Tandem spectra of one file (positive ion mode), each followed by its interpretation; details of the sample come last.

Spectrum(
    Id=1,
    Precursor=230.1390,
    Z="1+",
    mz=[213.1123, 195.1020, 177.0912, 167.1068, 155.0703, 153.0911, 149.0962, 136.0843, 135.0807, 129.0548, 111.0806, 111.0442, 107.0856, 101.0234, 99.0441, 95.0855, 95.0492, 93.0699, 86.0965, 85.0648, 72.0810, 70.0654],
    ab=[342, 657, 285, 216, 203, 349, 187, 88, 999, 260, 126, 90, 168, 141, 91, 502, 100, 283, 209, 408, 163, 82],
    annotation=["C11H17O4+ (NH3 lost)", "C11H15O3+ (H2O + NH3 lost)", "C11H13O2+ (2 H2O + NH3 lost)", "C10H15O2+ (CH5NO2 lost)", "C8H11O3+ (C3H9NO lost)", "C9H13O2+ (C2H7NO2 lost)", "C10H13O+ (CH7NO3 lost)", "", "C9H11O+ (C2H9NO3 lost)", "C6H9O3+ (C5H11NO lost)", "C7H11O+ (C4H9NO3 lost)", "C6H7O2+ (C5H13NO2 lost)", "C8H11+ (C3H9NO4 lost)", "C4H5O3+ (C7H15NO lost)", "C5H7O2+ (C6H13NO2 lost)", "C7H11+ (C4H9NO4 lost)", "C6H7O+ (C5H13NO3 lost)", "C7H9+ (C4H11NO4 lost)", "", "C5H9O+ (C6H11NO3 lost)", "", ""]
)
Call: The ion is C11H20NO4+. Confidence 1.00. Observed at 2.0 min.

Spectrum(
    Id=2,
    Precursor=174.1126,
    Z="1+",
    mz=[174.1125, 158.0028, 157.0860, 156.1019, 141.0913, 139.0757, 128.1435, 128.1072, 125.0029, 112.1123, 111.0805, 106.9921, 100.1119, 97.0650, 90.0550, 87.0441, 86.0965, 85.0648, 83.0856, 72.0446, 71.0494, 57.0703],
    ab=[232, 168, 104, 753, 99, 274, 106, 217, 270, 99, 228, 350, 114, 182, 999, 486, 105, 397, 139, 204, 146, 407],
    annotation=["C8H16NO3+ precursor", "", "C8H13O3+ (NH3 lost)", "C8H14NO2+ (H2O lost)", "", "C8H11O2+ (H2O + NH3 lost)", "", "C7H14NO+ (CH2O2 lost)", "", "C7H14N+ (CH2O3 lost)", "C7H11O+ (CH5NO2 lost)", "", "C6H14N+ (C2H2O3 lost)", "C6H9O+ (C2H7NO2 lost)", "C3H8NO2+ (C5H8O lost)", "C4H7O2+ (C4H9NO lost)", "C5H12N+ (C3H4O3 lost)", "C5H9O+ (C3H7NO2 lost)", "C6H11+ (C2H5NO3 lost)", "C3H6NO+ (C5H10O2 lost)", "C4H7O+ (C4H9NO2 lost)", "C4H9+ (C4H7NO3 lost)"]
)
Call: The ion is C8H16NO3+. Class: Carboxylic acids and derivatives. Confidence 1.00. Observed at 1.9 min.

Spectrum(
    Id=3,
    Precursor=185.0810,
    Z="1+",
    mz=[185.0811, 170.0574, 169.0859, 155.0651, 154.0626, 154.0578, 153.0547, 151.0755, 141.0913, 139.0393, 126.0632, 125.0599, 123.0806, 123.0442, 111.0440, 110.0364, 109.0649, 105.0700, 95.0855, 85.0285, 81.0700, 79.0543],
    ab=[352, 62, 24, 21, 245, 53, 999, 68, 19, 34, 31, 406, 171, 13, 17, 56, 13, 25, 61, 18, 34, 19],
    annotation=["C9H13O4+ precursor", "", "", "", "C8H10O3+•", "", "C8H9O3+ (CH4O lost)", "", "", "", "", "C7H9O2+ (C2H4O2 lost)", "C8H11O+ (CH2O3 lost)", "", "", "", "", "", "C7H11+ (C2H2O4 lost)", "", "", ""]
)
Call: The ion is C9H13O4+. Confidence 1.00. Observed at 2.2 min.

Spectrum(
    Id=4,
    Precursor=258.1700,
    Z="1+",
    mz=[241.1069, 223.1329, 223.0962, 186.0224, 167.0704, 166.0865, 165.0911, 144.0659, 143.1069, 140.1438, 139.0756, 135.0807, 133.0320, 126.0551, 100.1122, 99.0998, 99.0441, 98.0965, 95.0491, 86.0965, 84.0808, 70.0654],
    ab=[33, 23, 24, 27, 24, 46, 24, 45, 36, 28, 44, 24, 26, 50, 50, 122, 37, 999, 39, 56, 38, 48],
    annotation=["", "", "", "", "", "", "", "C6H10NO3+ (C7H14O lost)", "", "", "C8H11O2+ (C5H13NO2 lost)", "", "", "C6H8NO2+ (C7H16O2 lost)", "C6H14N+ (C7H10O4 lost)", "", "", "C6H12N+ (C7H12O4 lost)", "", "C5H12N+ (C8H12O4 lost)", "", "C4H8N+ (C9H16O4 lost)"]
)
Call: Ion formula probably C13H24NO4+. Confidence 0.81. Observed at 2.0 min.

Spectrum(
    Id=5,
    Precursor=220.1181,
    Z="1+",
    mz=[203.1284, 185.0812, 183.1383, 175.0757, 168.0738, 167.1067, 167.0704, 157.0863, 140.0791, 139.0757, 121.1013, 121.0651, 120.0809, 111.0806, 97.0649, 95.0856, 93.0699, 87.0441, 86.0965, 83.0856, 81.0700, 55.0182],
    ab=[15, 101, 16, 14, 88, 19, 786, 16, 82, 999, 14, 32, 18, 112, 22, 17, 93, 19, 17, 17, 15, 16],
    annotation=["", "C9H13O4+ (H2O + NH3 lost)", "", "", "", "", "C9H11O3+ (2 H2O + NH3 lost)", "", "", "C8H11O2+ (CH7NO3 lost)", "", "", "", "C7H11O+ (C2H7NO4 lost)", "", "", "C7H9+ (C2H9NO5 lost)", "", "", "", "", ""]
)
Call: Ion C9H18NO5+, likely [M+NH4]+ of C9H14O5; structure open. Confidence 0.99. Observed at 2.1 min.
Chance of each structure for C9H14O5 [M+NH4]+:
  5% 4-oxononanedioic acid, O=C(O)CCCCC(=O)CCC(=O)O
  5% 5-oxononanedioic acid, O=C(O)CCCC(=O)CCCC(=O)O
  90% other

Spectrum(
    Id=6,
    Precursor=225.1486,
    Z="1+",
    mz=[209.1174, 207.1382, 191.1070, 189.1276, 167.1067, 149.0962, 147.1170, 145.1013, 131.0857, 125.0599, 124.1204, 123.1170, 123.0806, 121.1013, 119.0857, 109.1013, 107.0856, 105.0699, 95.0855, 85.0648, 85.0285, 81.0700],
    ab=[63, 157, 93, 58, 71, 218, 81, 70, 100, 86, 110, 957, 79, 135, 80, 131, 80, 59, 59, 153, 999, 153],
    annotation=["C12H17O3+ (CH4 lost)", "C13H19O2+ (H2O lost)", "C12H15O2+ (CH6O lost)", "C13H17O+ (2 H2O lost)", "C10H15O2+ (C3H6O lost)", "C10H13O+ (C3H8O2 lost)", "C11H15+ (C2H6O3 lost)", "C11H13+ (C2H8O3 lost)", "C10H11+ (C3H10O3 lost)", "C7H9O2+ (C6H12O lost)", "", "C9H15+ (C4H6O3 lost)", "C8H11O+ (C5H10O2 lost)", "C9H13+ (C4H8O3 lost)", "C9H11+ (C4H10O3 lost)", "C8H13+ (C5H8O3 lost)", "C8H11+ (C5H10O3 lost)", "C8H9+ (C5H12O3 lost)", "C7H11+ (C6H10O3 lost)", "C5H9O+ (C8H12O2 lost)", "C4H5O2+ (C9H16O lost)", "C6H9+ (C7H12O3 lost)"]
)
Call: The ion is C13H21O3+. Confidence 1.00. Observed at 2.3 min.

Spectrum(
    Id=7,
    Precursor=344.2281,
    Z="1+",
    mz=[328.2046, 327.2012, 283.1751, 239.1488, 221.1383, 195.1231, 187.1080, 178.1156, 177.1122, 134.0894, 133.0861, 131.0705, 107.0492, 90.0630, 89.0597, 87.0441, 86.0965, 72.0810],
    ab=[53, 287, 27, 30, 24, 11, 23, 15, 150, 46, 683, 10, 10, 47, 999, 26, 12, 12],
    annotation=["", "C14H31O8+ (NH3 lost)", "", "", "", "", "", "", "C8H17O4+ (C6H17NO4 lost)", "", "C6H13O3+", "", "", "", "C4H9O2+", "", "", ""]
)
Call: heptaethylene glycol, OCCOCCOCCOCCOCCOCCOCCO or a close isomer (C14H30O8, [M+NH4]+). Class: Organooxygen compounds. Confidence 0.98. Observed at 2.2 min.
Chance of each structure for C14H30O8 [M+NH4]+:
  48% heptaethylene glycol, OCCOCCOCCOCCOCCOCCOCCO
  52% other

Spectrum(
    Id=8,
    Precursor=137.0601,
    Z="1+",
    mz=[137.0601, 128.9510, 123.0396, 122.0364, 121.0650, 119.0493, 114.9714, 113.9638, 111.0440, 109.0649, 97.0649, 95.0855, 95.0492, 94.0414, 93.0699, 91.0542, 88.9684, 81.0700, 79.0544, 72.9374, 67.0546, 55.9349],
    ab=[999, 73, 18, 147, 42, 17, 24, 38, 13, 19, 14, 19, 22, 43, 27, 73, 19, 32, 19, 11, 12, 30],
    annotation=["C8H9O2+ precursor", "", "", "C7H6O2+•", "", "C8H7O+ (H2O lost)", "", "", "C6H7O2+ (C2H2 lost)", "C7H9O+ (CO lost)", "", "", "C6H7O+ (C2H2O lost)", "C6H6O+•", "C7H9+ (CO2 lost)", "C7H7+ (CH2O2 lost)", "", "C6H9+ (C2O2 lost)", "C6H7+ (C2H2O2 lost)", "", "C5H7+ (C3H2O2 lost)", ""]
)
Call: The ion is C8H9O2+. Confidence 0.99. Observed at 2.0 min.

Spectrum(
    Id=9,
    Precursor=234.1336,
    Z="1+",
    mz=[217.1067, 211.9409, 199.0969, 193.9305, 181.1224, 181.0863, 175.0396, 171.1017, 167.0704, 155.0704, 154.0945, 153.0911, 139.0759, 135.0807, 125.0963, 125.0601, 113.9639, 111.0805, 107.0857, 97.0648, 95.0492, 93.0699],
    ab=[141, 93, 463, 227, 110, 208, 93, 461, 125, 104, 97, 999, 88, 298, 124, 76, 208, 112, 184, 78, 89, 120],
    annotation=["C10H17O5+ (NH3 lost)", "", "C10H15O4+ (H2O + NH3 lost)", "", "", "C10H13O3+ (2 H2O + NH3 lost)", "", "C9H15O3+ (CH5NO2 lost)", "C9H11O3+ (CH9NO2 lost)", "C8H11O3+ (C2H9NO2 lost)", "", "C9H13O2+ (CH7NO3 lost)", "C8H11O2+ (C2H9NO3 lost)", "C9H11O+ (CH9NO4 lost)", "C8H13O+ (C2H7NO4 lost)", "C7H9O2+ (C3H11NO3 lost)", "", "C7H11O+ (C3H9NO4 lost)", "C8H11+ (C2H9NO5 lost)", "C6H9O+ (C4H11NO4 lost)", "C6H7O+ (C4H13NO4 lost)", "C7H9+ (C3H11NO5 lost)"]
)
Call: Ion C10H20NO5+, likely [M+NH4]+ of C10H16O5; structure open. Confidence 0.98. Observed at 2.1 min.

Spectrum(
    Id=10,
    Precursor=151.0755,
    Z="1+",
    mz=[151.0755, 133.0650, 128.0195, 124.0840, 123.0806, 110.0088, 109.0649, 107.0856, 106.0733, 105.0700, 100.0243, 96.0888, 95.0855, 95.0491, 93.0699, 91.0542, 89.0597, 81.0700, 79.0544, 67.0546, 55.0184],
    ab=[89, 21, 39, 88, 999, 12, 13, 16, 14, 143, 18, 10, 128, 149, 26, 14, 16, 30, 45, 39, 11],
    annotation=["C9H11O2+ precursor", "", "", "", "C8H11O+ (CO lost)", "", "", "", "", "C8H9+ (CH2O2 lost)", "", "", "C7H11+ (C2O2 lost)", "C6H7O+ (C3H4O lost)", "", "", "", "", "C6H7+ (C3H4O2 lost)", "", ""]
)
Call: The ion is C9H11O2+. Confidence 1.00. Observed at 2.3 min.

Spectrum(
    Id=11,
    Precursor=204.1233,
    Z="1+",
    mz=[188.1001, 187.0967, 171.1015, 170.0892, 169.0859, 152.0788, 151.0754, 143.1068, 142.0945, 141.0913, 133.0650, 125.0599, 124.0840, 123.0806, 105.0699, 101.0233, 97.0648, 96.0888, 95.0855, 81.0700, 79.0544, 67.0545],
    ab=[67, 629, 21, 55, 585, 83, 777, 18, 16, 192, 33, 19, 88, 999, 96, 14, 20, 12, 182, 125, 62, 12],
    annotation=["", "C9H15O4+ (NH3 lost)", "", "", "C9H13O3+ (H2O + NH3 lost)", "", "C9H11O2+ (2 H2O + NH3 lost)", "", "", "C8H13O2+ (CH5NO2 lost)", "", "", "", "C8H11O+ (CH7NO3 lost)", "C8H9+ (CH9NO4 lost)", "", "", "", "C7H11+ (C2H7NO4 lost)", "C6H9+ (C3H9NO4 lost)", "C6H7+ (C3H11NO4 lost)", ""]
)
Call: Ion C9H18NO4+, likely [M+NH4]+ of C9H14O4; structure open. Confidence 0.98. Observed at 2.3 min.

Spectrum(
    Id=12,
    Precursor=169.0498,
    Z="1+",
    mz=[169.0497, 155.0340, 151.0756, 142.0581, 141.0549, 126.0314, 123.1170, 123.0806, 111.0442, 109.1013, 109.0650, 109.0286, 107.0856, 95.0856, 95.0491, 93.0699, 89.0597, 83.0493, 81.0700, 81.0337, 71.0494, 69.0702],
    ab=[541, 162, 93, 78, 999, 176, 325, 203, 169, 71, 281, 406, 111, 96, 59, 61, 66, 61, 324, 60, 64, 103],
    annotation=["C8H9O4+ precursor", "C7H7O4+ (CH2 lost)", "", "", "C7H9O3+ (CO lost)", "C6H6O3+•", "", "", "C6H7O2+ (C2H2O2 lost)", "", "", "C6H5O2+ (C2H4O2 lost)", "", "", "C6H7O+ (C2H2O3 lost)", "", "", "C5H7O+ (C3H2O3 lost)", "C6H9+ (C2O4 lost)", "C5H5O+ (C3H4O3 lost)", "C4H7O+ (C4H2O3 lost)", "C5H9+ (C3O4 lost)"]
)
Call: Ion C8H9O4+, likely [M+H]+ of C8H8O4; structure open. Confidence 0.92. Observed at 2.0 min.
Chance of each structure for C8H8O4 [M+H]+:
  25% 2,6-Dimethoxyquinone, COC1=CC(=O)C=C(OC)C1=O
  19% 2,5-Dimethoxy-1,4-benzoquinone, COC1=CC(=O)C(OC)=CC1=O
  7% 2,3-Dimethoxy-1,4-benzoquinone, COC1=C(OC)C(=O)C=CC1=O
  4% 4,5-dimethoxycyclohexa-3,5-diene-1,2-dione, COC1=CC(=O)C(=O)C=C1OC
  3% 3,5-dimethoxycyclohexa-3,5-diene-1,2-dione, COC1=CC(=O)C(=O)C(OC)=C1
  42% other

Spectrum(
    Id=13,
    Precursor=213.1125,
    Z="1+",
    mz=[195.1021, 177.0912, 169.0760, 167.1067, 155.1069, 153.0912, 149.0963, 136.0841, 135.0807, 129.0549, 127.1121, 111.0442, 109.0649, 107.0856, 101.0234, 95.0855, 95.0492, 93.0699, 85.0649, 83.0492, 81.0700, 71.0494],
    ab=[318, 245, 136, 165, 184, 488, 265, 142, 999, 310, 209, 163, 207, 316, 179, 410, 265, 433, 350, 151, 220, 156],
    annotation=["C11H15O3+ (H2O lost)", "C11H13O2+ (2 H2O lost)", "", "C10H15O2+ (CH2O2 lost)", "C9H15O2+ (C2H2O2 lost)", "C9H13O2+ (C2H4O2 lost)", "C10H13O+ (CH2O2 + H2O lost)", "", "C9H11O+ (C2H6O3 lost)", "C6H9O3+ (C5H8O lost)", "C8H15O+ (C3H2O3 lost)", "C6H7O2+ (C5H10O2 lost)", "C7H9O+ (C4H8O3 lost)", "C8H11+ (C3H6O4 lost)", "C4H5O3+ (C7H12O lost)", "C7H11+ (C4H6O4 lost)", "C6H7O+ (C5H10O3 lost)", "C7H9+ (C4H8O4 lost)", "C5H9O+ (C6H8O3 lost)", "C5H7O+ (C6H10O3 lost)", "C6H9+ (C5H8O4 lost)", "C4H7O+ (C7H10O3 lost)"]
)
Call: The ion is C11H17O4+. Confidence 1.00. Observed at 2.0 min.

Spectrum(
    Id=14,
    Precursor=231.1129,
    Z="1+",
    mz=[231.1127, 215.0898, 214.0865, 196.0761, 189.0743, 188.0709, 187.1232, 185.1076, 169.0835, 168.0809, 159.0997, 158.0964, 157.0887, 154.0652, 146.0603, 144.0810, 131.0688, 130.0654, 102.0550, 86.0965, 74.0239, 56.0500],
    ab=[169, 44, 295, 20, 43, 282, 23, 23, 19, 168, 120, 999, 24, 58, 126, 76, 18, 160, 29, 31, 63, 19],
    annotation=["C13H15N2O2+ precursor", "", "C13H12NO2+ (NH3 lost)", "C13H10NO+ (H2O + NH3 lost)", "", "C11H10NO2+ (C2H5N lost)", "C12H15N2+ (CO2 lost)", "C12H13N2+ (CH2O2 lost)", "", "C12H10N+ (CH5NO2 lost)", "", "C11H12N+ (C2H3NO2 lost)", "", "C11H8N+ (C2H7NO2 lost)", "C9H8NO+ (C4H7NO lost)", "C10H10N+ (C3H5NO2 lost)", "", "C9H8N+ indolylmethyl (quinolinium)", "C4H8NO2+ (C9H7N lost)", "", "C2H4NO2+ (C11H11N lost)", "C3H6N+ (C10H9NO2 lost)"]
)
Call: Neutral formula C13H14N2O2 ([M+H]+); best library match Tetrahydroharman-3-carboxylic acid, SMILES c12ccccc1c1c([nH]2)C(C)NC(C(=O)O)C1. Class: Harmala alkaloids. Observed at 2.1 min.

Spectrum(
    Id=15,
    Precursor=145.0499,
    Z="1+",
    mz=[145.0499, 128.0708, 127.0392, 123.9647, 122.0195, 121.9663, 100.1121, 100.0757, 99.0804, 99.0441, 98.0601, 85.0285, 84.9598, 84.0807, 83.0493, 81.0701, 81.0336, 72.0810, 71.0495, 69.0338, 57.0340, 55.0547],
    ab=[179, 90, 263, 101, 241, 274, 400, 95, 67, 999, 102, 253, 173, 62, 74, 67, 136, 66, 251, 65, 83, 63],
    annotation=["C6H9O4+ precursor", "", "C6H7O3+ (H2O lost)", "", "", "", "", "", "", "C5H7O2+ (CH2O2 lost)", "", "C4H5O2+ (C2H4O2 lost)", "", "", "C5H7O+ (CH2O3 lost)", "", "C5H5O+ (CH2O2 + H2O lost)", "", "C4H7O+ (C2H2O3 lost)", "C4H5O+ (C2H4O3 lost)", "C3H5O+ (C3H4O3 lost)", "C4H7+ (C2H2O4 lost)"]
)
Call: The ion is C6H9O4+. Confidence 1.00. Observed at 2.0 min.

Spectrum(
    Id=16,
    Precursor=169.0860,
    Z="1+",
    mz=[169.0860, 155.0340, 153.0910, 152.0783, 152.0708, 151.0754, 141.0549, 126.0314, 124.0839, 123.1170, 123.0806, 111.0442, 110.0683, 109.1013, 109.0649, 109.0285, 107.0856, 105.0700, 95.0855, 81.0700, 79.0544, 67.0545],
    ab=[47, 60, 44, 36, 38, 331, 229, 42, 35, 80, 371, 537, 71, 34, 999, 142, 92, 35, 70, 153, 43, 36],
    annotation=["C9H13O3+ precursor", "", "", "", "", "C9H11O2+ (H2O lost)", "C7H9O3+ (C2H4 lost)", "", "", "", "C8H11O+ (CH2O2 lost)", "C6H7O2+ (C3H6O lost)", "", "", "C7H9O+ (C2H4O2 lost)", "C6H5O2+ (C3H8O lost)", "C8H11+ (CH2O3 lost)", "", "C7H11+ (C2H2O3 lost)", "C6H9+ (C3H4O3 lost)", "C6H7+ (C3H6O3 lost)", ""]
)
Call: The ion is C9H13O3+. Confidence 1.00. Observed at 1.9 min.

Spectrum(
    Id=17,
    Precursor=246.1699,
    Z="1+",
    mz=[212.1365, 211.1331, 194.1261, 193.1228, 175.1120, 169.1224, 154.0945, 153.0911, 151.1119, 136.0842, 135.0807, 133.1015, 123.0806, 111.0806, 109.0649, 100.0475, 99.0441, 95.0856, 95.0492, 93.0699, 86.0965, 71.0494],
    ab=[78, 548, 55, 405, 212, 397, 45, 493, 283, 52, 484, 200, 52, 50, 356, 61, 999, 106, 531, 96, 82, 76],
    annotation=["", "C12H19O3+ (H2O + NH3 lost)", "", "C12H17O2+ (2 H2O + NH3 lost)", "C12H15O+ (H9NO3 lost)", "C10H17O2+ (C2H7NO2 lost)", "", "C9H13O2+ (C3H11NO2 lost)", "C10H15O+ (C2H9NO3 lost)", "", "C9H11O+ (C3H13NO3 lost)", "C10H13+ (C2H11NO4 lost)", "C8H11O+ (C4H13NO3 lost)", "C7H11O+ (C5H13NO3 lost)", "C7H9O+ (C5H15NO3 lost)", "", "C5H7O2+ (C7H17NO2 lost)", "C7H11+ (C5H13NO4 lost)", "C6H7O+ (C6H17NO3 lost)", "C7H9+ (C5H15NO4 lost)", "", "C4H7O+ (C8H17NO3 lost)"]
)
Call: The ion is C12H24NO4+. Confidence 1.00. Observed at 2.2 min.

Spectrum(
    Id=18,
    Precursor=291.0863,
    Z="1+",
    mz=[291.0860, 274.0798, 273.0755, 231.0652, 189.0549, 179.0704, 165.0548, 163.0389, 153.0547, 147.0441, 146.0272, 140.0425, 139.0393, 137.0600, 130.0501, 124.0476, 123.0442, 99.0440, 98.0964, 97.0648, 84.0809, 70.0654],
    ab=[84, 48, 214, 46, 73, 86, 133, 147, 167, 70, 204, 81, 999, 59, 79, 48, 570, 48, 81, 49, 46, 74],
    annotation=["C15H15O6+ precursor", "", "", "", "C11H9O3+ (C4H6O3 lost)", "C10H11O3+ (C5H4O3 lost)", "C9H9O3+ (C6H6O3 lost)", "C9H7O3+ (C6H8O3 lost)", "", "C9H7O2+ (C6H8O4 lost)", "", "", "C7H7O3+ (C8H8O3 lost)", "", "", "", "C7H7O2+ (C8H8O4 lost)", "", "", "", "", ""]
)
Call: C15H14O6, [M+H]+: epicatechin or an isomer (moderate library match). Oc1cc(O)c2c(c1)OC(c1ccc(O)c(O)c1)C(O)C2 The isomer 3`,4,4`,5,7-Pentahydroxyflavan (Oc1cc(O)c2c(c1)OC(c1ccc(O)c(O)c1)CC2O) fits about as well. (Phenylpropanoids and polyketides / Flavonoids). Observed at 2.4 min.

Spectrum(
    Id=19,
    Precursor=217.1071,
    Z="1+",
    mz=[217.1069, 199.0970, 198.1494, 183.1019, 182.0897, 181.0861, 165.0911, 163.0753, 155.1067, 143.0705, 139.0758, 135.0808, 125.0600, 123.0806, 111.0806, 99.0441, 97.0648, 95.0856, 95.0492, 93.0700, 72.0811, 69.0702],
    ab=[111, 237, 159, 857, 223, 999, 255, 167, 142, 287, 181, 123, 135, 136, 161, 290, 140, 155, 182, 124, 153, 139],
    annotation=["C10H17O5+ precursor", "C10H15O4+ (H2O lost)", "", "", "", "C10H13O3+ (2 H2O lost)", "", "C10H11O2+ (3 H2O lost)", "C9H15O2+ (CH2O3 lost)", "C7H11O3+ (C3H6O2 lost)", "C8H11O2+ (C2H6O3 lost)", "C9H11O+ (CH6O4 lost)", "C7H9O2+ (C3H8O3 lost)", "C8H11O+ (C2H6O4 lost)", "C7H11O+ (C3H6O4 lost)", "C5H7O2+ (C5H10O3 lost)", "C6H9O+ (C4H8O4 lost)", "C7H11+ (C3H6O5 lost)", "C6H7O+ (C4H10O4 lost)", "C7H9+ (C3H8O5 lost)", "", "C5H9+ (C5H8O5 lost)"]
)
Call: Ion formula probably C10H17O5+. Confidence 0.81. Observed at 2.2 min.

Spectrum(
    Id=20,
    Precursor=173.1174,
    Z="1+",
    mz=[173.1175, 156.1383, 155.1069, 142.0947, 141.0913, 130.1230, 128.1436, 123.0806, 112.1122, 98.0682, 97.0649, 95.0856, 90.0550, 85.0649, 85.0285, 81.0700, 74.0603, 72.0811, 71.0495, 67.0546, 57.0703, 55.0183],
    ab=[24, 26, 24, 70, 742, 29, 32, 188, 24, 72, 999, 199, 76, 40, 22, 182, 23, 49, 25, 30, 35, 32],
    annotation=["C9H17O3+ precursor", "", "", "", "C8H13O2+ (CH4O lost)", "", "", "C8H11O+ (CH6O2 lost)", "", "", "C6H9O+ (C3H8O2 lost)", "C7H11+ (C2H6O3 lost)", "", "", "", "C6H9+ (C3H8O3 lost)", "", "", "", "", "", ""]
)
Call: The ion is C9H17O3+. Confidence 1.00. Observed at 2.2 min.

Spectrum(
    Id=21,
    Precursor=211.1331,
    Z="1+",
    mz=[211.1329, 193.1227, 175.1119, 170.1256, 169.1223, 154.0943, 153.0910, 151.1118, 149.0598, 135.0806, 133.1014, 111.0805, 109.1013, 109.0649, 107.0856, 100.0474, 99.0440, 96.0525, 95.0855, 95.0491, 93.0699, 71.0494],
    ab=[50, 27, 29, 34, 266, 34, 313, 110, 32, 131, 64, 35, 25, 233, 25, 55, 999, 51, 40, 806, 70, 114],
    annotation=["C12H19O3+ precursor", "", "", "", "C10H17O2+ (C2H2O lost)", "", "C9H13O2+ (C3H6O lost)", "C10H15O+ (C2H4O2 lost)", "", "C9H11O+ (C3H8O2 lost)", "C10H13+ (C2H6O3 lost)", "", "", "C7H9O+ (C5H10O2 lost)", "", "", "C5H7O2+ (C7H12O lost)", "", "", "C6H7O+ (C6H12O2 lost)", "C7H9+ (C5H10O3 lost)", "C4H7O+ (C8H12O2 lost)"]
)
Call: The ion is C12H19O3+. Confidence 1.00. Observed at 2.3 min.

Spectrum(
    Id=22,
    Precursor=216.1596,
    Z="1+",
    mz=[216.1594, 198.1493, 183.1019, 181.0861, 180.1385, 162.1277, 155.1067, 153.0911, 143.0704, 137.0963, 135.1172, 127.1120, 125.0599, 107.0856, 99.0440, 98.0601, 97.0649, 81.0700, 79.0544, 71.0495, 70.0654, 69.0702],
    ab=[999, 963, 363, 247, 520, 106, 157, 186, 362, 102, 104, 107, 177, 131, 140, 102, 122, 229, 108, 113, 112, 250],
    annotation=["C11H22NO3+ precursor", "C11H20NO2+ (H2O lost)", "", "", "C11H18NO+ (2 H2O lost)", "C11H16N+ (3 H2O lost)", "C9H15O2+ (C2H7NO lost)", "C9H13O2+ (C2H9NO lost)", "C7H11O3+ (C4H11N lost)", "C9H13O+ (C2H9NO2 lost)", "C10H15+ (CH7NO3 lost)", "C8H15O+ (C3H7NO2 lost)", "", "C8H11+ (C3H11NO3 lost)", "C5H7O2+ (C6H15NO lost)", "C5H8NO+ (C6H14O2 lost)", "C6H9O+ (C5H13NO2 lost)", "C6H9+ (C5H13NO3 lost)", "C6H7+ (C5H15NO3 lost)", "C4H7O+ (C7H15NO2 lost)", "C4H8N+ (C7H14O3 lost)", "C5H9+ (C6H13NO3 lost)"]
)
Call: Ion C11H22NO3+, likely [M+H]+ of C11H21NO3; structure open. Confidence 0.75. Observed at 2.2 min.

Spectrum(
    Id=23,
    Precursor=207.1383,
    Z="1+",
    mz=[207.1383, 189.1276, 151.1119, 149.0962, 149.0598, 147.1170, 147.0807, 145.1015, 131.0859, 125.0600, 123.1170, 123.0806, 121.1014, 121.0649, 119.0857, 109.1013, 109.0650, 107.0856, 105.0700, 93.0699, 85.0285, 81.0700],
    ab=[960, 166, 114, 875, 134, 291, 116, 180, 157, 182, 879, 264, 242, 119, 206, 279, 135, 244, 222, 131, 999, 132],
    annotation=["C13H19O2+ precursor", "C13H17O+ (H2O lost)", "C10H15O+ (C3H4O lost)", "C10H13O+ (C3H6O lost)", "C9H9O2+ (C4H10 lost)", "C11H15+ (C2H4O2 lost)", "C10H11O+ (C3H8O lost)", "C11H13+ (C2H6O2 lost)", "C10H11+ (C3H8O2 lost)", "C7H9O2+ (C6H10 lost)", "C9H15+ (C4H4O2 lost)", "C8H11O+ (C5H8O lost)", "C9H13+ (C4H6O2 lost)", "C8H9O+ (C5H10O lost)", "C9H11+ (C4H8O2 lost)", "C8H13+ (C5H6O2 lost)", "C7H9O+ (C6H10O lost)", "C8H11+ (C5H8O2 lost)", "C8H9+ (C5H10O2 lost)", "C7H9+ (C6H10O2 lost)", "C4H5O2+ (C9H14 lost)", "C6H9+ (C7H10O2 lost)"]
)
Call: The ion is C13H19O2+. Confidence 0.99. Observed at 2.3 min.

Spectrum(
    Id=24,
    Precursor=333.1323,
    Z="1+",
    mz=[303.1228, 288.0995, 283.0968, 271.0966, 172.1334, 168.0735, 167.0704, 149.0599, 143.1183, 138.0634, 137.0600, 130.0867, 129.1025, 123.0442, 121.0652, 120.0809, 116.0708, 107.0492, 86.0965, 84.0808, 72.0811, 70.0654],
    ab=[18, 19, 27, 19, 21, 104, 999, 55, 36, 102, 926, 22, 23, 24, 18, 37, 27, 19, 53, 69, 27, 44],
    annotation=["", "", "", "", "", "", "C9H11O3+ (C9H10O3 lost)", "C9H9O2+ (C9H12O4 lost)", "", "", "C8H9O2+ (C10H12O4 lost)", "", "", "", "", "", "", "", "", "", "", ""]
)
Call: The ion is C18H21O6+. Confidence 1.00. Observed at 2.0 min.

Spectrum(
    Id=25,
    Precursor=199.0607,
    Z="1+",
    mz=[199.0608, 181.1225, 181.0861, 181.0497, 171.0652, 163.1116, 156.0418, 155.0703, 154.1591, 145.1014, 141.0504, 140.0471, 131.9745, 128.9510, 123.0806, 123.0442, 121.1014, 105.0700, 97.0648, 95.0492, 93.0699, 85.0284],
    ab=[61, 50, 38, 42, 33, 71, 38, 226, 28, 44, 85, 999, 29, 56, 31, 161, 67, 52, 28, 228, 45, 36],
    annotation=["C9H11O5+ precursor", "", "", "C9H9O4+ (H2O lost)", "", "", "", "C8H11O3+ (CO2 lost)", "", "", "", "C7H8O3+•", "", "", "", "C7H7O2+ (C2H4O3 lost)", "", "", "", "C6H7O+ (C3H4O4 lost)", "", ""]
)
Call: Level 3: C9H10O5 | [M+H]+ | Syringic acid or isomer | COc1cc(C(=O)O)cc(OC)c1O. Belongs to Benzenoids / Benzene and substituted derivatives. Observed at 2.3 min.

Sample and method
Source: Homo sapiens
Mass spectrometer: Q Exactive
Study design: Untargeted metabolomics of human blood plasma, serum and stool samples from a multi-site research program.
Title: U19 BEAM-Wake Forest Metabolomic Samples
